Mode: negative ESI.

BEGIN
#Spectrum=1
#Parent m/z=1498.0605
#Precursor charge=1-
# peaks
'279.233': 75 [C18H31O2-]
'281.250': 100 [C18H33O2-]
'282.250': 17
'301.219': 60
'742.538': 24
'748.527': 20
'754.524': 29
END
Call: The ion is C86H151N2O14P2-. Another ion of the same compound would help confirm this. Estimated probability 0.98. Eluted at 835 s. Energy setting: 30.

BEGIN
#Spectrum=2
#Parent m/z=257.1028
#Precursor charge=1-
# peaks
'57.035': 73 [C3H5O-]
'59.014': 77 [C2H3O2-]
'73.029': 67 [C3H5O2-]
'87.009': 100 [C3H3O3-]
'97.066': 80 [C6H9O-]
'133.068': 56
'153.093': 86 [C9H13O2-]
'195.104': 58
'215.093': 52 [C10H15O5- loss of C2H2O]
'257.105': 92 [C12H17O6- precursor]
END
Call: The ion is C12H17O6-. Estimated probability 0.99. Eluted at 833 s. Energy setting: 30.

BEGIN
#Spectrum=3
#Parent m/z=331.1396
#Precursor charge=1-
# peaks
'59.014': 100 [C2H3O2-]
'73.030': 10 [C3H5O2-]
'87.009': 11 [C3H3O3-]
'93.897': 12
END
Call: The ion is C15H23O8-. Estimated probability 0.99. Eluted at 835 s. Energy setting: 30.

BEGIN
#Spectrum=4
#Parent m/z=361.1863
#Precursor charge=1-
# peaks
'55.020': 11
'57.035': 15 [C3H5O-]
'59.014': 100 [C2H3O2-]
'73.030': 20 [C3H5O2-]
'74.094': 10
'301.166': 97 [C15H25O6- loss of C2H4O2]
END
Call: The ion is C17H29O8-. Estimated probability 0.94. Eluted at 835 s. Energy setting: 30.

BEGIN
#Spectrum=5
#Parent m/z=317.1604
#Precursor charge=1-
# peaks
'57.035': 24 [C3H5O-]
'59.014': 100 [C2H3O2-]
'63.044': 21
'87.009': 42 [C3H3O3-]
'99.045': 66 [C5H7O2-]
'113.062': 27
'251.192': 20
'317.160': 29 [C15H25O7- precursor]
END
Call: The ion is C15H25O7-. Estimated probability 0.92. Eluted at 834 s. Energy setting: 30.

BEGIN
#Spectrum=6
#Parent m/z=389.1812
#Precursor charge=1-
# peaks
'59.014': 100 [C2H3O2-]
'87.009': 6 [C3H3O3-]
'143.943': 5
'274.910': 7
'370.666': 6
END
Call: The ion is C18H29O9-. Estimated probability 0.99. Eluted at 836 s. Energy setting: 30.

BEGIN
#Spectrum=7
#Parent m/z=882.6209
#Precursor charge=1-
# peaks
'175.857': 4
'269.251': 7
'279.234': 10 [C18H31O2-]
'295.264': 41 [C19H35O2-]
'305.248': 100 [C20H33O2-]
'305.288': 8
'306.253': 8
'520.338': 5
'663.117': 5
'677.361': 5
'808.587': 27 [C46H83NO8P- loss of C3H6O2]
END
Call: Level 3: PC 19:1_20:3 | C47H86NO8P | [M+CH3COO]-. Chain lengths come from the fragments; sn-positions and double-bond positions are open. Eluted at 836 s. Energy setting: 30.

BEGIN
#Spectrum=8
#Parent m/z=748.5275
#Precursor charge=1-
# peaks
'140.012': 4
'196.038': 4
'203.181': 4
'257.228': 24 [C19H29-]
'301.217': 100 [C20H29O2-]
'302.221': 7
'446.305': 9 [C23H45NO5P-]
'464.314': 25 [C23H47NO6P-]
'465.317': 2
'748.529': 10 [C43H75NO7P- precursor]
END
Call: The ion is C43H75NO7P-. Estimated probability 1.00. Eluted at 838 s. Energy setting: 30.

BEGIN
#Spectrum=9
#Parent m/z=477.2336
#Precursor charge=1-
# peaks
'59.014': 100 [C2H3O2-]
'113.062': 20 [C6H9O2-]
'126.983': 17
'332.124': 16
END
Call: The ion is C22H37O11-. Estimated probability 0.93. Eluted at 834 s. Energy setting: 30.

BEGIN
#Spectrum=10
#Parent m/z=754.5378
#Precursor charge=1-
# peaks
'140.012': 4
'196.038': 3
'269.248': 3
'279.233': 100 [C18H31O2-]
'280.236': 5
'295.264': 35 [C19H35O2-]
'305.249': 8 [C20H33O2-]
'492.309': 4 [C24H47NO7P-]
'754.539': 10 [C42H77NO8P- precursor]
END
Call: Fragments are those of a phosphatidylethanolamine. Mass fits PE 18:2_19:1, C42H78NO8P, as [M-H]-. Chain lengths come from the fragments; sn-positions and double-bond positions are open. Eluted at 836 s. Energy setting: 30.

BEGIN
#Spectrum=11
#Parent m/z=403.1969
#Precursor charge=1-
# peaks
'57.035': 20 [C3H5O-]
'59.014': 100 [C2H3O2-]
'97.066': 22 [C6H9O-]
'113.061': 23 [C6H9O2-]
'129.078': 14
'147.061': 15
END
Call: The ion is C19H31O9-. Estimated probability 0.99. Eluted at 833 s. Energy setting: 30.

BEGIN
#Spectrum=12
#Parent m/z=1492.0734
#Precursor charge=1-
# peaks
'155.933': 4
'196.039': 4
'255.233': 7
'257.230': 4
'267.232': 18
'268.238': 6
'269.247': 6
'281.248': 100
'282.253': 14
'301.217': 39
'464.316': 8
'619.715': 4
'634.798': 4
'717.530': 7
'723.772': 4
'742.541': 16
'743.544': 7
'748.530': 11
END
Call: Unassigned. Eluted at 835 s. Energy setting: 30.

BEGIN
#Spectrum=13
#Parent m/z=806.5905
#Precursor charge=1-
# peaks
'85.059': 2
'168.043': 7 [C4H11NO4P-]
'220.235': 3
'241.217': 63 [C15H29O2-]
'242.222': 4
'255.233': 32 [C16H31O2-]
'269.248': 46 [C17H33O2-]
'270.253': 3
'281.249': 3
'283.264': 100 [C18H35O2-]
'284.267': 5
'466.292': 5
'494.323': 3
'508.346': 2
'732.553': 42 [C40H79NO8P- loss of C3H6O2]
'733.569': 4
END
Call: Fragments are those of a phosphatidylcholine. Mass fits PC 33:0, C41H82NO8P, as [M+CH3COO]-. Sum composition; the individual chains are not resolved. Eluted at 838 s. Energy setting: 30.

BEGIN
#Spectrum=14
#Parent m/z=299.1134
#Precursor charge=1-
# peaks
'59.014': 71 [C2H3O2-]
'87.009': 100 [C3H3O3-]
'237.964': 44
END
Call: The ion is C14H19O7-. Estimated probability 0.91. Eluted at 834 s. Energy setting: 30.

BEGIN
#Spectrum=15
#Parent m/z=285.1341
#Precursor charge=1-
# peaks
'59.014': 100 [C2H3O2-]
'87.009': 51 [C3H3O3-]
'89.024': 59 [C3H5O3-]
'102.873': 55
END
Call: The ion is C14H21O6-. Estimated probability 0.93. Eluted at 837 s. Energy setting: 30.

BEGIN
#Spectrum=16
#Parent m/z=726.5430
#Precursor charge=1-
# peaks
'279.233': 100 [C18H31O2-]
'280.237': 9
'301.166': 9
'446.306': 6
'464.316': 9 [C23H47NO6P-]
'495.583': 7
'726.546': 13 [C41H77NO7P- precursor]
END
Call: Ion C41H77NO7P-, likely [M-H]- of C41H78NO7P; structure open. Estimated probability 0.99. Eluted at 835 s. Energy setting: 30.

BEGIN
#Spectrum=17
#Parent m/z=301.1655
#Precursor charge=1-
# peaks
'59.014': 61 [C2H3O2-]
'87.009': 14 [C3H3O3-]
'99.045': 12 [C5H7O2-]
'251.919': 12
'258.314': 11
'301.167': 100 [C15H25O6- precursor]
END
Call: The ion is C15H25O6-. Estimated probability 0.98. Eluted at 833 s. Energy setting: 30.

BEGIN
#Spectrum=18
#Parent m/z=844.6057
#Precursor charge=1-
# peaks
'168.043': 3
'224.070': 3
'267.233': 3
'279.233': 100 [C18H31O2-]
'280.237': 4
'281.249': 8 [C18H33O2-]
'283.264': 38 [C18H35O2-]
'295.264': 7 [C19H35O2-]
'508.344': 4
'770.571': 23 [C43H81NO8P- loss of C3H6O2]
'771.576': 3
END
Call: PC 18:0_18:2, C44H84NO8P, [M+CH3COO]-; phosphatidylcholine by its class-specific fragments. Double-bond positions are not determined. Eluted at 836 s. Energy setting: 30.

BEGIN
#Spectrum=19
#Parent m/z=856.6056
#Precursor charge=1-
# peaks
'277.218': 78 [C18H29O2-]
'279.233': 35 [C18H31O2-]
'281.249': 100 [C18H33O2-]
'297.279': 20
'663.939': 15
'782.570': 17 [C44H81NO8P- loss of C3H6O2]
END
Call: Lipid: PC 18:3_19:0 (C45H84NO8P, [M+CH3COO]-). Chain lengths come from the fragments; sn-positions and double-bond positions are open. Eluted at 834 s. Energy setting: 30.

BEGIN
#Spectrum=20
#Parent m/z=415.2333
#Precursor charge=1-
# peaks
'59.014': 100 [C2H3O2-]
'97.066': 13 [C6H9O-]
'232.952': 15
'410.264': 16
'415.237': 19 [C21H35O8- precursor]
END
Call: The ion is C21H35O8-. Estimated probability 0.93. Eluted at 838 s. Energy setting: 30.

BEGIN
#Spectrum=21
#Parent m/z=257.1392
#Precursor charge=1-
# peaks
'59.014': 34 [C2H3O2-]
'87.009': 49 [C3H3O3-]
'97.066': 35 [C6H9O-]
'153.091': 45 [C9H13O2-]
'155.071': 52 [C8H11O3-]
'257.140': 100 [C13H21O5- precursor]
END
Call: The ion is C13H21O5-. Estimated probability 0.95. Eluted at 835 s. Energy setting: 30.

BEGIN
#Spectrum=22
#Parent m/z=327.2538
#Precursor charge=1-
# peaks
'59.014': 28 [C2H3O2-]
'60.947': 16
'113.061': 15 [C6H9O2-]
'327.255': 100 [C19H35O4- precursor]
END
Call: The ion is C19H35O4-. Estimated probability 0.94. Eluted at 837 s. Energy setting: 30.

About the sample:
Sample origin: Caenorhabditis elegans
Acquired on: Thermo Orbitrap ID-X Tribrid
Study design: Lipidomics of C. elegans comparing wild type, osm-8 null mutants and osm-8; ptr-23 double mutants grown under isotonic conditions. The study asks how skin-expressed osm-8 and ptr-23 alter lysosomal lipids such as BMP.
Genotype: wild type
Time: day 1 adult
Material: whole worms (day 1 adults)
Method: negative mode lipidomics, C18
Medium: NGM plates with OP50, 51 mM NaCl
Dataset: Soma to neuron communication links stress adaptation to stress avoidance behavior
